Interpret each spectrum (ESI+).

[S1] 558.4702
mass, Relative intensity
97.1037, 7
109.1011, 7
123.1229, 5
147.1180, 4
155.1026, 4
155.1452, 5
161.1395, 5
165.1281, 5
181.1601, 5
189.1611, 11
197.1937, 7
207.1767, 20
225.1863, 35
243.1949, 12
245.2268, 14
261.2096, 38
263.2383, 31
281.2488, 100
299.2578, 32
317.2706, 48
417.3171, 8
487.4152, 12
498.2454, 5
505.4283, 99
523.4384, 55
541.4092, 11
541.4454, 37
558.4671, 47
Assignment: Best ion formula, uncertain: C32H64NO6+. Estimated probability 0.89. Retention 2.0 min.
Peak assignments: 109.1011: C8H13+ | 147.1180: C11H15+ | 165.1281: C11H17O+ | 181.1601: C12H21O+ | 225.1863: C14H25O2+ | 243.1949: C14H27O3+ | 245.2268: C18H29+ | 261.2096: C17H27NO+• | 263.2383: C18H31O+ | 281.2488: C18H33O2+ | 299.2578: C18H35O3+ | 317.2706: C18H37O4+ | 487.4152: C32H55O3+ (loss of H9NO3) | 505.4283: C32H57O4+ (loss of 2 H2O + NH3) | 523.4384: C32H59O5+ (loss of H2O + NH3) | 541.4454: C32H61O6+ (loss of NH3)

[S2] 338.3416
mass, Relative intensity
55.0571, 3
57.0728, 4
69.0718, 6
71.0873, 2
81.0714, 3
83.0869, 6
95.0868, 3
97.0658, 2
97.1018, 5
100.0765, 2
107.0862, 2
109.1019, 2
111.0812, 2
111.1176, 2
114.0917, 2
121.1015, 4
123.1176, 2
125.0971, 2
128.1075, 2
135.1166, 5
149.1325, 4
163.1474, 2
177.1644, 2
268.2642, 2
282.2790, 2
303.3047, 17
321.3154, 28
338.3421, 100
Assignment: The ion is C22H44NO+. Class: Fatty Acyls. Estimated probability 1.00. Retention 4.6 min.
Peak assignments: 95.0868: C7H11+ | 97.0658: C6H9O+ | 97.1018: C7H13+ | 100.0765: C5H10NO+ | 107.0862: C8H11+ | 109.1019: C8H13+ | 111.0812: C7H11O+ | 111.1176: C8H15+ | 114.0917: C6H12NO+ | 121.1015: C9H13+ | 123.1176: C9H15+ | 125.0971: C8H13O+ | 128.1075: C7H14NO+ | 135.1166: C10H15+ | 149.1325: C11H17+ | 163.1474: C12H19+ | 177.1644: C13H21+ | 268.2642: C17H34NO+ (loss of C5H10) | 282.2790: C18H36NO+ (loss of C4H8) | 303.3047: C22H39+ (loss of H2O + NH3) | 321.3154: C22H41O+ (loss of NH3) | 338.3421: C22H44NO+ (precursor)

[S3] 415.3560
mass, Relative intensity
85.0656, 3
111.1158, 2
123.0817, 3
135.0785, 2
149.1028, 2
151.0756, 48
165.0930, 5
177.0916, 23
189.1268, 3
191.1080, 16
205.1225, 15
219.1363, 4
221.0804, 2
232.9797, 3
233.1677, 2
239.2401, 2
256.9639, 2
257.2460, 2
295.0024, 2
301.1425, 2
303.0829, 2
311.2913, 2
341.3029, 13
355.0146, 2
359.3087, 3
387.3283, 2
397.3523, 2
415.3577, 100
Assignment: The ion is C28H47O2+. Estimated probability 0.97. Retention 5.1 min.
Peak assignments: 85.0656: C5H9O+ | 123.0817: C8H11O+ | 151.0756: C9H11O2+ | 177.0916: C11H13O2+ | 189.1268: C13H17O+ | 191.1080: C12H15O2+ | 205.1225: C13H17O2+ | 387.3283: C26H43O2+ (loss of C2H4) | 415.3577: C28H47O2+ (precursor)
Structure candidates for C28H46O2 [M+H]+, most likely first: CC(C)=CCCC(C)CCCC(C)CCCC1(C)CCc2cc(O)c(C)c(C)c2O1 (0.19) | CC(C)=CCCC(C)CCCC(C)CCCC1(C)CCc2c(C)c(O)cc(C)c2O1 (0.12) | none of these (0.69)

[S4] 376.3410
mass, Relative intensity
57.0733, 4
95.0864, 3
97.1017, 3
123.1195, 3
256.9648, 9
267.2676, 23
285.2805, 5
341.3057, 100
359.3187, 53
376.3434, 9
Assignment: C21H46NO4+; most likely C21H42O4 as [M+NH4]+. No structure assigned. Class: Glycerolipids. Estimated probability 1.00. Retention 3.8 min.
Peak assignments: 267.2676: C18H35O+ | 285.2805: C18H37O2+ (loss of C3H9NO2) | 341.3057: C21H41O3+ (loss of H2O + NH3) | 359.3187: C21H43O4+ (loss of NH3) | 376.3434: C21H46NO4+ (precursor)

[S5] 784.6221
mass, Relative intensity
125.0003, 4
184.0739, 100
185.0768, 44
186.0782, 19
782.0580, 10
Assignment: Formula only (level 4): ion C45H87NO7P+; adduct uncertain. Retention 6.3 min.
Peak assignments: 125.0003: C2H6O4P+ | 184.0739: C5H15NO4P+

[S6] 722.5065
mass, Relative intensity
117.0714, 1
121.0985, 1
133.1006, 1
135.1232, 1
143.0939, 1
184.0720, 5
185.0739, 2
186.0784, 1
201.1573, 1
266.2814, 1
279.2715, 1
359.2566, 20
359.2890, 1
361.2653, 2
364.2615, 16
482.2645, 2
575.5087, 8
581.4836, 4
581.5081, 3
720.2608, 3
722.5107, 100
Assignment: The ion is C41H73NO7P+. Class: Glycerophospholipids. Estimated probability 1.00. Retention 6.4 min.
Peak assignments: 359.2566: C23H35O3+ | 364.2615: C18H39NO4P+ | 581.5081: C36H70O3P+ | 722.5107: C41H73NO7P+ (precursor)

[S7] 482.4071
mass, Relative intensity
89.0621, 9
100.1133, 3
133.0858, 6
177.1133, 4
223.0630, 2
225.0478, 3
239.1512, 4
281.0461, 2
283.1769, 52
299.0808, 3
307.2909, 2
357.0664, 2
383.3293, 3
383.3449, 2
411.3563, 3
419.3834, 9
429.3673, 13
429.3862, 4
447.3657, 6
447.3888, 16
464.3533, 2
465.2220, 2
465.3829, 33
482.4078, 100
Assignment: C25H56NO7+; most likely C25H52O7 as [M+NH4]+. No structure assigned. Class: Organooxygen compounds. Estimated probability 0.93. Retention 3.0 min.
Peak assignments: 239.1512: C10H23O6+ | 283.1769: C12H27O7+ | 465.3829: C25H53O7+ (loss of NH3) | 482.4078: C25H56NO7+ (precursor)
Structure candidates for C25H52O7 [M+NH4]+, most likely first: CCCCCCCCCCCCCOCCOCCOCCOCCOCCOCCO (0.20) | CCCCCCCCCCCC(C)OCCOCCOCCOCCOCCOCCO (in silico) (0.05) | none of these (0.75)

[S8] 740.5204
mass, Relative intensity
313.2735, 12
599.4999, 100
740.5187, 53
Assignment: The ion is C41H75NO8P+. Class: Glycerophospholipids. Estimated probability 1.00. Retention 6.5 min.
Peak assignments: 313.2735: C19H37O3+ | 740.5187: C41H75NO8P+ (precursor)

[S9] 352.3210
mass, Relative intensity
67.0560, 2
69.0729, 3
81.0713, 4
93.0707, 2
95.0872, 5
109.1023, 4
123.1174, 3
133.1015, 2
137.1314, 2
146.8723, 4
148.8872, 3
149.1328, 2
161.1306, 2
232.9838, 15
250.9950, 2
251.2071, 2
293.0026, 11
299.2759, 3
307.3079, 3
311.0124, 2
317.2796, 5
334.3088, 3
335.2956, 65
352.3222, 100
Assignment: The ion is C22H42NO2+. Estimated probability 1.00. Retention 2.1 min.
Peak assignments: 109.1023: C8H13+ | 123.1174: C9H15+ | 299.2759: C22H35+ (loss of 2 H2O + NH3) | 335.2956: C22H39O2+ (loss of NH3) | 352.3222: C22H42NO2+ (precursor)

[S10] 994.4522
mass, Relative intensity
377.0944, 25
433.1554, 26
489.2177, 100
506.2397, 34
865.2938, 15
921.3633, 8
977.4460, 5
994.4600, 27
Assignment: No annotation. Retention 2.3 min.

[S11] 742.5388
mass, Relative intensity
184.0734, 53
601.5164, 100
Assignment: The ion is C41H77NO8P+. Class: Glycerophospholipids. Estimated probability 0.98. Retention 6.6 min.
Peak assignments: 184.0734: C5H15NO4P+

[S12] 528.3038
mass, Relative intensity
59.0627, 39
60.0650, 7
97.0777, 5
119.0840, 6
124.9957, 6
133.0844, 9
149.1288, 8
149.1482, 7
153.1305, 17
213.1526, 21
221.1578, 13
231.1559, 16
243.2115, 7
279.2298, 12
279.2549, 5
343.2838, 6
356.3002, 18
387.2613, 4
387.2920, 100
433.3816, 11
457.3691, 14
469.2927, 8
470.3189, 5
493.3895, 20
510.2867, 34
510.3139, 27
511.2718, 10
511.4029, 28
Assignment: lysophosphatidylethanolamine; LPE 22:5; C27H46NO7P; [M+H]+. Retention 1.6 min.
Peak assignments: 213.1526: C15H19N+• | 243.2115: C18H27+ | 343.2838: C20H39O4+ | 387.2920: C25H39O3+

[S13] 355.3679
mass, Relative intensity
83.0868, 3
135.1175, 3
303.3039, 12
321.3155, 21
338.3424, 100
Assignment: Best ion formula, uncertain: C22H47N2O+. Estimated probability 0.81. Retention 4.6 min.
Peak assignments: 338.3424: C22H44NO+ (loss of NH3)

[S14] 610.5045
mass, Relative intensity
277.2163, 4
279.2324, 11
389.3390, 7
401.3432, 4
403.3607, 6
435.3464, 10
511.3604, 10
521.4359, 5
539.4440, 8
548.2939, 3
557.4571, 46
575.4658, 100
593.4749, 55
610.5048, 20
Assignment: C36H68NO6+; most likely C36H64O6 as [M+NH4]+. No structure assigned. Estimated probability 0.97. Retention 2.0 min.
Peak assignments: 279.2324: C18H31O2+ | 403.3607: C27H47O2+ | 435.3464: C27H47O4+ | 521.4359: C36H57O2+ (loss of H11NO4) | 539.4440: C36H59O3+ (loss of H9NO3) | 557.4571: C36H61O4+ (loss of 2 H2O + NH3) | 575.4658: C36H63O5+ (loss of H2O + NH3) | 610.5048: C36H68NO6+ (precursor)

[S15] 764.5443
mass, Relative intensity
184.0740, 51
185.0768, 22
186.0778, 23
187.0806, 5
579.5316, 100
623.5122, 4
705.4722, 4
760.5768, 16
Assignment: Level 3: PS 34:0 | C40H78NO10P | [M+H]+. Sum composition; the individual chains are not resolved. Retention 6.7 min.
Peak assignments: 186.0778: C8H12NO4+ | 705.4722: C37H70O10P+ (loss of C3H9N)

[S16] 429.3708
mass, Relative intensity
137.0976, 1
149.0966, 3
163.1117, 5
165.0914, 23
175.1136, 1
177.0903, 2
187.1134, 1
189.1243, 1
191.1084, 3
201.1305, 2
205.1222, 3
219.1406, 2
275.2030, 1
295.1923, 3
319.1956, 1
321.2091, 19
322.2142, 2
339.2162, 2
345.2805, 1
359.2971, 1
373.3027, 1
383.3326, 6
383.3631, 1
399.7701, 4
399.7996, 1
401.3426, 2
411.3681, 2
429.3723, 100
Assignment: The ion is C29H49O2+. Estimated probability 0.99. Retention 6.8 min.
Peak assignments: 149.0966: C10H13O+ | 163.1117: C11H15O+ | 165.0914: C10H13O2+ | 177.0903: C11H13O2+ | 187.1134: C13H15O+ | 191.1084: C12H15O2+ | 205.1222: C13H17O2+ | 275.2030: C18H27O2+ | 345.2805: C23H37O2+ (loss of C6H12) | 359.2971: C24H39O2+ (loss of C5H10) | 383.3326: C27H43O+ (loss of C2H6O) | 401.3426: C27H45O2+ (loss of C2H4) | 429.3723: C29H49O2+ (precursor)

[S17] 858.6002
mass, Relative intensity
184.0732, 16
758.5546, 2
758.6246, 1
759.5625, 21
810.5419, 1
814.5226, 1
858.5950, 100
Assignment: PC 42:8, C50H84NO8P, [M+H]+; phosphatidylcholine by its class-specific fragments. Retention 6.4 min.
Peak assignments: 184.0732: C5H15NO4P+ | 858.5950: C50H85NO8P+ (precursor)

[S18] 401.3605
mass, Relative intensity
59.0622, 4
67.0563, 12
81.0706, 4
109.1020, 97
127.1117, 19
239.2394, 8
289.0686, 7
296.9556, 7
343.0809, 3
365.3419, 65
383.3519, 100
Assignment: C24H49O4+; most likely C24H48O4 as [M+H]+. No structure assigned. Class: Fatty Acyls. Estimated probability 0.99. Retention 3.7 min.
Peak assignments: 81.0706: C6H9+ | 109.1020: C8H13+ | 127.1117: C8H15O+ | 365.3419: C24H45O2+ (loss of 2 H2O) | 383.3519: C24H47O3+ (loss of H2O)

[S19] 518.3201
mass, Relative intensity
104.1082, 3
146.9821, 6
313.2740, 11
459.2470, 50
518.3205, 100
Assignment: The ion is C24H50NNaO7P+. Class: Glycerophospholipids. Estimated probability 1.00. Retention 1.6 min.
Peak assignments: 104.1082: C5H14NO+ | 146.9821: C2H5NaO4P+ | 313.2740: C19H37O3+ | 459.2470: C21H41NaO7P+ (loss of C3H9N) | 518.3205: C24H50NNaO7P+ (precursor)

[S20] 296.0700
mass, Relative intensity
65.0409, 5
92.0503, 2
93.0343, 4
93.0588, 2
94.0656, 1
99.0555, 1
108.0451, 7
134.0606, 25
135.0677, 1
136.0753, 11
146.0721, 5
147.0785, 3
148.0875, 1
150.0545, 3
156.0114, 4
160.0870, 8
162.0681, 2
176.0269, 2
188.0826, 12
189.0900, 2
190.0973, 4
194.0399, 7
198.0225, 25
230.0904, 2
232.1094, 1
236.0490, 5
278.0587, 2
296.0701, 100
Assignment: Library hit: Acetyl-sulfamethoxazole; C12H13N3O4S; [M+H]+; CC(=O)Nc1ccc(S(=O)(=O)Nc2cc(C)on2)cc1. (Benzenoids / Benzene and substituted derivatives). Retention 0.4 min.
Peak assignments: 92.0503: C6H6N+ | 93.0343: C6H5O+ | 94.0656: C6H8N+ | 99.0555: C4H7N2O+ (*Nc1cc(C)on1) | 108.0451: C6H6NO+ | 134.0606: C8H8NO+ (*c1ccc(NC(C)=O)cc1) | 136.0753: C8H10NO+ (*c1ccc(NC(C)=O)cc1) | 146.0721: C8H8N3+ | 147.0785: C8H9N3+• | 148.0875: C8H10N3+ | 150.0545: C8H8NO2+ | 156.0114: C6H6NO2S+ | 160.0870: C9H10N3+ | 188.0826: C10H10N3O+ | 190.0973: C10H12N3O+ | 198.0225: C8H8NO3S+ (*S(=O)(=O)c1ccc(NC(C)=O)cc1) | 232.1094: C12H14N3O2+ (loss of O2S) | 236.0490: C10H10N3O2S+ (loss of C2H4O2) | 296.0701: C12H14N3O4S+ (precursor)

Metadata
Sample origin: Homo sapiens
Method: QTOF positive mode
Clinical group: treatment-resistant depression
Treatment: electroconvulsive therapy
Material: blood plasma
Time: about 3 weeks, before tenth ECT
Dataset: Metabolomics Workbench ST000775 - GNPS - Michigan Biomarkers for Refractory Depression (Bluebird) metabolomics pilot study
Keywords: Metabolomics Workbench, ST000775, MS analysis
